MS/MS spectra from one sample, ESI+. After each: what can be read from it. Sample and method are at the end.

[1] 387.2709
205.129 100% (C10H18N2NaO+)
178.119 31%
206.133 12%
84.081 5% (C5H10N+)
180.102 5% (C10H14NO2+)
385.215 4%
124.074 4%
301.154 4%
197.074 3%
255.124 3%
123.043 3%
196.127 3%
158.094 3%
211.091 3%
179.068 2%
181.082 2%
What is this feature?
The ion is C20H36N4NaO2+. It comes off at 4.1 min.

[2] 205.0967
118.065 100% (C8H8N+ (*c1c[nH]c2ccccc12))
146.060 77% (C9H8NO+ loss of C2H5NO)
143.073 60%
144.080 42% (C10H10N+ loss of CH3NO2)
132.080 23% (C9H10N+ (*Cc1c[nH]c2ccccc12))
142.065 21% (C10H8N+ loss of CH5NO2)
170.060 19% (C11H8NO+ loss of H2O + NH3)
115.054 19% (C9H7+ loss of C2H6N2O2)
130.065 14% (C9H8N+ indolylmethyl (quinolinium))
117.067 13% (C4H9N2O2+ loss of C7H4)
188.071 9% (C11H10NO2+ loss of NH3)
91.054 8% (C7H7+)
119.067 7%
159.092 7% (C10H11N2+ tryptophan immonium)
147.064 7%
155.060 5%
145.083 3%
116.058 3%
What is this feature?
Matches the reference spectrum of Tryptophan. Formula C11H12N2O2, ion [M+H]+, structure c1cccc2c(CC(N)C(=O)O)c[nH]c12. It comes off at 0.9 min.

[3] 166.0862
120.081 100% (C8H10N+ phenylalanine immonium)
103.054 92% (C8H7+ loss of CH5NO2)
91.054 11% (C7H7+ benzyl/tropylium)
93.070 8% (C7H9+ (*Cc1ccccc1))
121.084 7%
104.057 7%
79.055 6% (C6H7+ (*c1ccccc1))
77.039 6%
105.045 4%
119.072 3%
95.049 2%
107.049 2%
102.046 2%
118.065 2%
Identity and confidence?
[M+H]+ of Phenylalanine (C9H11NO2); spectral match. NC(Cc1ccccc1)C(=O)O. It comes off at 0.5 min.

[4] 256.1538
137.096 100% (C9H13O+)
139.075 37% (C8H11O2+)
179.106 22% (C11H15O2+ loss of C2H7NO2)
123.080 21%
95.085 21% (C7H11+)
109.102 20% (C8H13+)
122.073 11%
97.065 11% (C6H9O+)
121.101 9% (C9H13+)
111.079 8% (C7H11O+)
119.085 8% (C9H11+)
98.061 7% (C5H8NO+)
123.115 6%
105.069 6% (C8H9+)
93.070 6% (C7H9+)
107.086 6% (C8H11+)
161.095 5% (C11H13O+ loss of C2H9NO3)
109.068 5%
What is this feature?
The ion is C13H22NO4+. It comes off at 11.0 min.

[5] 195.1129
195.112 100%
125.071 89% (C6H9N2O+ loss of C4H6O)
167.118 71% (C9H15N2O+ loss of CO)
98.060 50% (C5H8NO+ loss of C5H7NO)
154.074 28%
70.065 26% (C4H8N+)
122.095 23% (C8H12N+ loss of C2H3NO2)
126.075 6%
193.098 6%
99.066 6%
153.065 5% (C7H9N2O2+ loss of C3H6)
168.120 4%
106.039 4%
84.081 4% (C5H10N+)
97.076 4% (C5H9N2+ loss of C5H6O2)
165.066 4% (C8H9N2O2+ loss of C2H6)
133.076 3%
96.045 3%
What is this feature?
The ion is C10H15N2O2+. Class: Carboxylic acids and derivatives. It comes off at 0.3 min.

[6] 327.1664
195.113 100%
327.167 48%
116.071 48% (C5H10NO2+)
184.108 27% (C8H14N3O2+)
239.102 27% (C11H15N2O4+ loss of C3H8N2O)
256.129 25% (C11H18N3O4+ loss of C3H5NO)
309.157 23% (C14H21N4O4+ loss of H2O)
238.118 21% (C11H16N3O3+ loss of C3H7NO2)
167.118 18% (C9H15N2O+)
70.067 17% (C4H8N+)
139.087 15% (C7H11N2O+)
125.071 15% (C6H9N2O+)
196.112 13%
166.097 9% (C8H12N3O+)
84.080 8% (C5H10N+)
230.113 8% (C9H16N3O4+ loss of C5H7NO)
113.071 8% (C5H9N2O+)
151.122 7% (C9H15N2+)
Identity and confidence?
Ion C14H23N4O5+, likely [M+H]+ of C14H22N4O5; structure open. It comes off at 0.6 min.
Ranked candidates for C14H22N4O5 [M+H]+: Pro-Asn-Pro, NC(=O)CC(NC(=O)C1CCCN1)C(=O)N1CCCC1C(=O)O 5% | Asn-Pro-Pro, NC(=O)CC(N)C(=O)N1CCCC1C(=O)N1CCCC1C(=O)O 5% | other 90%

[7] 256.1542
137.096 100% (C9H13O+)
139.074 32% (C8H11O2+)
179.106 21% (C11H15O2+ loss of C2H7NO2)
123.080 18%
95.085 16% (C7H11+)
109.101 15% (C8H13+)
98.060 11% (C5H8NO+)
97.064 10% (C6H9O+)
111.081 9% (C7H11O+)
119.086 8% (C9H11+)
180.103 8% (C10H14NO2+ loss of C3H8O2)
107.085 7% (C8H11+)
161.094 7%
93.070 6% (C7H9+)
111.043 6% (C6H7O2+)
159.080 6% (C11H11O+ loss of C2H11NO3)
138.100 5%
122.071 5%
Identity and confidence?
The ion is C13H22NO4+. It comes off at 10.4 min.

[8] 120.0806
103.054 100% (C8H7+ loss of NH3)
91.055 54% (C7H7+ loss of CH3N)
77.039 45% (C6H5+ loss of C2H5N)
120.079 18% (C8H10N+ precursor)
118.064 17%
105.043 13%
104.057 11%
92.059 8%
95.049 8%
81.030 5%
102.049 5%
117.060 5%
Best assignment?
The ion is C8H10N+. Possibly formed in the source. It comes off at 0.5 min.

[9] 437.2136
437.212 100% (C21H34NaO8+ precursor)
123.041 56%
193.083 50% (C9H14NaO3+)
237.110 43%
209.079 39%
267.121 39%
435.231 31%
249.110 29%
181.085 26%
435.203 26%
235.129 25% (C12H20NaO3+)
251.124 24% (C12H20NaO4+)
124.087 22%
221.116 21%
265.101 20%
163.072 20% (C8H12NaO2+)
277.145 20% (C16H21O4+)
435.277 19%
Best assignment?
The ion is C21H34NaO8+. This ion alone may not settle the call. It comes off at 12.2 min.

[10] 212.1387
195.113 100%
167.118 51% (C9H15N2O+ loss of CH3NO)
125.071 43% (C6H9N2O+ loss of C4H9NO)
98.060 27% (C5H8NO+)
122.096 9% (C8H12N+ loss of C2H6N2O2)
154.073 9%
196.115 9%
70.066 8% (C4H8N+)
168.120 3%
193.097 3%
123.093 2%
153.066 2%
Identity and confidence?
The ion is C10H18N3O2+. It comes off at 0.2 min.
Ranked candidates: NCCCC1NC(=O)C2CCCN2C1=O as [M+H]+ 21% | 3,6-bis(prop-2-enyl)piperazine-2,5-dione, C=CCC1NC(=O)C(CC=C)NC1=O as [M+NH4]+ 6% | C=CCC1NC(=O)C2CCCN2C1=O as [M+NH4]+ 5% | O=C1C2CCCN2C(=O)C2CCCN12 as [M+NH4]+ 3% | other 65%

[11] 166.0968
124.087 100% (C6H10N3+ loss of C2H2O)
83.061 20% (C4H7N2+ loss of C4H5NO)
121.088 19%
148.085 8%
125.091 7%
122.092 7%
123.095 5%
107.054 5%
106.063 4%
120.080 4%
149.118 4%
136.087 4%
149.099 4%
166.098 4% (C8H12N3O+ precursor)
80.051 3%
131.067 3%
149.059 3%
What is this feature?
Ion C8H12N3O+, likely [M+H]+ of C8H11N3O; structure open. It comes off at 13.2 min.

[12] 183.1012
123.081 100%
95.086 19% (C7H11+ loss of C3H4O3)
116.971 18%
91.054 9% (C7H7+ loss of C3H8O3)
121.099 7%
108.054 7%
136.092 7%
105.070 5% (C8H9+ loss of C2H6O3)
What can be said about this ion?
The ion is C10H15O3+. It comes off at 11.1 min.

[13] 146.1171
84.081 100% (C5H10N+ loss of C2H6O2)
87.044 61% (C4H7O2+ loss of C3H9N)
84.045 47% (C4H6NO+ loss of C3H10O)
86.096 28% (C5H12N+ loss of C2H4O2)
146.117 25%
83.050 13% (C5H7O+ loss of C2H9NO)
101.058 13% (C5H9O2+ loss of C2H7N)
128.106 10% (C7H14NO+ loss of H2O)
88.044 5%
85.083 5%
67.055 4% (C5H7+ loss of C2H9NO2)
144.111 4%
100.113 4%
60.082 4%
119.056 3%
70.029 3%
138.965 3%
100.022 2%
Best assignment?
The ion is C7H16NO2+. It comes off at 0.2 min.

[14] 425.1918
389.170 100% (C20H25N2O6+ loss of 2 H2O)
214.107 36% (C10H16NO4+)
232.116 26% (C10H18NO5+)
292.119 19% (C15H18NO5+)
407.184 18% (C20H27N2O7+ loss of H2O)
263.141 17%
267.127 15%
390.169 13%
237.108 12%
197.104 11%
253.141 9% (C9H21N2O6+)
215.115 9%
70.063 9% (C4H8N+)
196.098 9% (C10H14NO3+)
181.084 7%
341.148 7% (C19H21N2O4+ loss of CH8O4)
209.077 7%
345.143 7% (C18H21N2O5+ loss of C2H8O3)
What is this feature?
Ion C20H29N2O8+, likely [M+H]+ of C20H28N2O8; structure open. It comes off at 1.3 min.
Ranked candidates for C20H28N2O8 [M+H]+: O=C(O)C(Cc1ccccc1)NC(=O)C1CCCN1CC(=O)C(O)C(O)C(O)CO (in silico) 18% | O=C(O)C(Cc1ccccc1)NC(=O)C1CCCN1CC1(O)OC(CO)C(O)C1O (in silico) 6% | other 76%

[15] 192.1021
192.102 100% (C11H14NO2+ precursor)
150.091 43% (C9H12NO+ loss of C2H2O)
135.044 41% (C8H7O2+ loss of C3H7N)
107.049 30% (C7H7O+ loss of C4H7NO)
134.062 20%
122.061 18% (C7H8NO+ loss of C4H6O)
149.083 17%
108.079 13% (C7H10N+ loss of C4H4O2)
164.069 10% (C9H10NO2+ loss of C2H4)
181.073 10%
107.072 9%
174.089 7%
132.003 5%
131.077 4%
What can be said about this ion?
The ion is C11H14NO2+. It comes off at 2.7 min.

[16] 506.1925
315.135 100% (C17H19N2O4+)
269.128 65% (C16H17N2O2+)
136.075 31% (C8H10NO+)
254.117 26% (C16H16NO2+)
298.108 23% (C17H16NO4+)
119.073 22%
316.138 21%
478.199 19% (C26H28N3O6+ loss of CO)
433.177 15% (C25H25N2O5+ loss of C2H3NO2)
252.103 15% (C16H14NO2+)
270.133 12%
461.171 9% (C26H25N2O6+ loss of CH3NO)
479.199 9%
286.108 9% (C16H16NO4+)
299.111 8%
146.060 7% (C9H8NO+)
255.120 7%
120.079 7%
Best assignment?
Ion C27H28N3O7+, likely [M+H]+ of C27H27N3O7; structure open. It comes off at 3.2 min.
Ranked candidates for C27H27N3O7 [M+H]+: NC1Cc2ccc(O)c(c2)Oc2ccc(cc2)CC(C(=O)O)NC(=O)C(Cc2ccc(O)cc2)NC1=O (in silico) 14% | NC1Cc2ccc(cc2)Oc2cc(ccc2O)CC(C(=O)O)N=C(O)C(Cc2ccc(O)cc2)N=C1O (in silico) 3% | other 83%

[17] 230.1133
184.108 100% (C8H14N3O2+ loss of CH2O2)
230.113 98% (C9H16N3O4+ precursor)
70.066 28% (C4H8N+)
139.087 24% (C7H11N2O+ loss of C2H5NO3)
159.076 23% (C6H11N2O3+ loss of C3H5NO)
141.066 21% (C6H9N2O2+ loss of C3H7NO2)
113.071 19% (C5H9N2O+)
138.102 14% (C7H12N3+ loss of C2H4O4)
212.102 12% (C9H14N3O3+ loss of H2O)
166.097 9% (C8H12N3O+ loss of CH2O2 + H2O)
95.060 9% (C5H7N2+)
185.112 7%
90.055 6% (C3H8NO2+)
115.086 5% (C5H11N2O+)
99.019 5% (C3H3N2O2+)
121.075 5% (C7H9N2+)
155.082 4% (C7H11N2O2+ loss of C2H5NO2)
71.050 4%
What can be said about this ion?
Ion C9H16N3O4+, likely [M+H]+ of C9H15N3O4; structure open. It comes off at 0.3 min.

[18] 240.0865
140.034 100% (C6H6NO3+)
112.039 97% (C5H6NO2+)
122.024 79% (C6H4NO2+)
166.097 54%
94.029 45% (C5H4NO+)
212.103 37%
196.108 9%
101.060 9% (C5H9O2+)
150.054 6% (C8H8NO2+ loss of C3H6O3)
123.068 5%
123.026 5%
83.049 4% (C5H7O+)
113.042 4%
95.032 3%
194.083 3%
141.038 3%
167.100 3%
178.099 2%
Annotation?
Ion C11H14NO5+, likely [M+H]+ of C11H13NO5; structure open. It comes off at 0.3 min.

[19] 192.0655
146.060 100% (C9H8NO+ loss of CH2O2)
128.050 79% (C9H6N+ loss of CH2O2 + H2O)
132.045 21% (C8H6NO+ loss of C2H4O2)
147.064 9%
129.052 8%
118.065 6% (C8H8N+ loss of C2H2O3)
107.050 5%
104.049 4% (C7H6N+ loss of C3H4O3)
135.044 4%
91.053 2% (C7H7+)
181.071 2%
150.092 2%
Best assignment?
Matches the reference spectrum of (2-oxo-2,3-dihydro-1H-indol-3-yl)acetic acid. Formula C10H9NO3, ion [M+H]+, structure O=C(O)CC1C(O)=Nc2ccccc21. The spectrum does not separate it from 2-oxo-1,2,3,4-tetrahydroquinoline-4-carboxylic acid (O=C1CC(C(=O)O)c2ccccc2N1). It comes off at 2.9 min.

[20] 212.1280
110.097 100% (C7H12N+)
111.080 62% (C7H11O+)
96.080 59% (C6H10N+)
112.076 45% (C6H10NO+)
93.071 30% (C7H9+)
152.107 20% (C9H14NO+ loss of C2H4O2)
212.131 17%
123.082 13%
153.092 12% (C9H13O2+ loss of C2H5NO)
95.049 12% (C6H7O+)
91.055 11% (C7H7+)
95.087 11% (C7H11+)
170.117 10% (C9H16NO2+ loss of C2H2O)
81.057 8%
128.108 7% (C7H14NO+ loss of C4H4O2)
83.086 7% (C6H11+)
135.080 7% (C9H11O+ loss of C2H7NO2)
125.098 7%
Best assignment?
The ion is C11H18NO3+. It comes off at 13.2 min.

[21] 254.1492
195.112 100%
167.118 24% (C9H15N2O+ loss of C3H5NO2)
125.071 15% (C6H9N2O+)
196.116 8%
98.059 7% (C5H8NO+)
123.081 6%
148.112 5% (C10H14N+)
70.064 5% (C4H8N+)
84.081 4% (C5H10N+)
122.099 3%
197.119 3%
140.035 3%
120.080 3%
177.102 3%
194.130 3%
140.083 3%
132.081 2%
112.079 2%
What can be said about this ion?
Ion C12H20N3O3+, likely [M+H]+ of C12H19N3O3; structure open. It comes off at 0.8 min.
Ranked candidates for C12H19N3O3 [M+H]+: CC(=O)NCCCC1NC(=O)C2CCCN2C1=O (in silico) 22% | other 78%

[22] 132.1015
84.081 100% (C5H10N+ loss of CH4O2)
87.044 62% (C4H7O2+ loss of C2H7N)
114.091 16% (C6H12NO+ loss of H2O)
85.084 14%
70.066 10% (C4H8N+ loss of C2H6O2)
69.033 8% (C4H5O+ loss of C2H9NO)
82.065 7% (C5H8N+ loss of CH6O2)
112.021 7%
84.044 4%
132.100 4%
67.054 4%
119.017 4%
88.047 4%
130.084 4%
120.952 4%
86.096 3%
114.040 3%
130.064 3%
What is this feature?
Ion C6H14NO2+, likely [M+H]+ of C6H13NO2; structure open. It comes off at 0.2 min.
Ranked candidates for C6H13NO2 [M+H]+: 4-(dimethylamino)butanoic acid, CN(C)CCCC(=O)O 38% | other 62%

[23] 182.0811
91.054 100% (C7H7+ benzyl/tropylium)
136.076 55% (C8H10NO+ tyrosine immonium)
119.049 51% (C8H7O+ loss of CH5NO2)
95.049 40% (C6H7O+ (*c1ccc(O)cc1))
123.044 37%
107.049 19% (C7H7O+ hydroxybenzyl)
92.058 7%
77.039 6% (C6H5+ phenyl)
120.052 6%
147.043 5% (C9H7O2+ loss of H2O + NH3)
103.054 5% (C8H7+ loss of CH5NO3)
118.065 5% (C8H8N+ loss of CH2O2 + H2O)
109.065 5% (C7H9O+ (*Cc1ccc(O)cc1))
105.044 4%
124.047 4%
137.078 4%
96.052 3%
146.037 3%
Annotation?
[M+H]+, C9H11NO3, NC(Cc1ccc(O)cc1)C(=O)O, Tyrosine [level 2]. It comes off at 0.3 min.

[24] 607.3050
359.156 100% (C14H23N4O7+)
358.148 26%
482.224 25% (C26H32N3O6+)
360.160 23%
464.213 15% (C26H30N3O5+)
465.221 14% (C30H29N2O3+)
483.228 9%
466.227 6%
589.295 6%
331.162 6%
343.161 5% (C14H23N4O6+)
330.154 4% (C15H24NO7+)
421.230 4%
590.297 3%
348.204 3%
484.233 3%
361.163 3%
406.208 3%
Which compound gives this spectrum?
Ion C33H43N4O7+, likely [M+H]+ of C33H42N4O7; structure open. Class: Tetrapyrroles and derivatives. It comes off at 4.4 min.

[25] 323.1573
124.076 100% (C7H10NO+)
84.081 11% (C5H10N+)
137.060 10%
125.079 10%
136.077 10% (C8H10NO+)
246.111 7% (C14H16NO3+ loss of C2H7NO2)
164.070 6% (C9H10NO2+)
182.082 6% (C9H12NO3+)
138.092 5% (C8H12NO+)
96.081 5% (C6H10N+)
110.071 4%
208.059 4% (C10H10NO4+)
123.079 4%
123.043 4%
106.063 4% (C7H8N+)
137.097 3%
200.108 3%
79.054 3%
What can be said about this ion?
The ion is C16H23N2O5+. It comes off at 3.4 min.

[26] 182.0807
136.075 100% (C8H10NO+ loss of CH2O2)
123.080 25%
91.054 16% (C7H7+ loss of C2H5NO3)
97.969 11%
77.039 7% (C6H5+)
108.057 7%
121.095 7%
120.078 6%
139.010 6%
164.071 5% (C9H10NO2+ loss of H2O)
80.050 5% (C5H6N+)
157.992 5%
93.069 5% (C7H9+ loss of C2H3NO3)
137.081 5%
158.970 5%
140.958 4%
What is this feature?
Ion C9H12NO3+, likely [M+H]+ of C9H11NO3; structure open. It comes off at 3.7 min.

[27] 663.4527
495.266 100% (C30H40O4P+)
551.328 60% (C34H48O4P+)
439.203 35% (C26H32O4P+)
496.269 34%
607.390 30% (C38H56O4P+ loss of C4H8)
552.329 25%
663.453 13% (C42H64O4P+ precursor)
608.394 12%
383.141 11% (C22H24O4P+)
440.206 9%
497.273 6%
329.159 5%
123.081 5%
123.042 4%
124.086 4%
197.078 4%
137.095 4%
609.397 3%
What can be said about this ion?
[M+H]+ of Tris(2,4-di-tert-butylphenyl)phosphate (C42H63O4P); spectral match. O=P(Oc1ccc(C(C)(C)C)cc1C(C)(C)C)(Oc1ccc(C(C)(C)C)cc1C(C)(C)C)Oc1ccc(C(C)(C)C)cc1C(C)(C)C. It comes off at 11.5 min.

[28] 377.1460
243.088 100%
377.145 31% (C17H21N4O6+ precursor)
172.085 18% (C10H10N3+)
244.089 10%
120.083 7%
84.079 6% (C5H10N+)
198.066 6% (C11H8N3O+)
255.107 5%
110.071 5% (C5H8N3+)
123.044 4%
216.078 4%
173.088 4%
217.085 4%
359.137 4%
180.099 4%
224.109 4%
200.078 4%
235.103 4%
What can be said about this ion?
Best structure, with high confidence: Riboflavin, Cc1cc2nc3c(=O)[nH]c(=O)nc-3n(CC(O)C(O)C(O)CO)c2cc1C (C17H20N4O6, [M+H]+). It comes off at 3.3 min.
Ranked candidates for C17H20N4O6 [M+H]+: Riboflavin, Cc1cc2nc3c(=O)[nH]c(=O)nc-3n(CC(O)C(O)C(O)CO)c2cc1C 90% | other 10%

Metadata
Organism or sample type: Homo sapiens
Acquired on: maXis
Extract: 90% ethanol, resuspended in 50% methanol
Material: feces (swab extract)
Method: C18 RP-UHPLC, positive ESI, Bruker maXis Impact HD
Data set: feeding study
Accession: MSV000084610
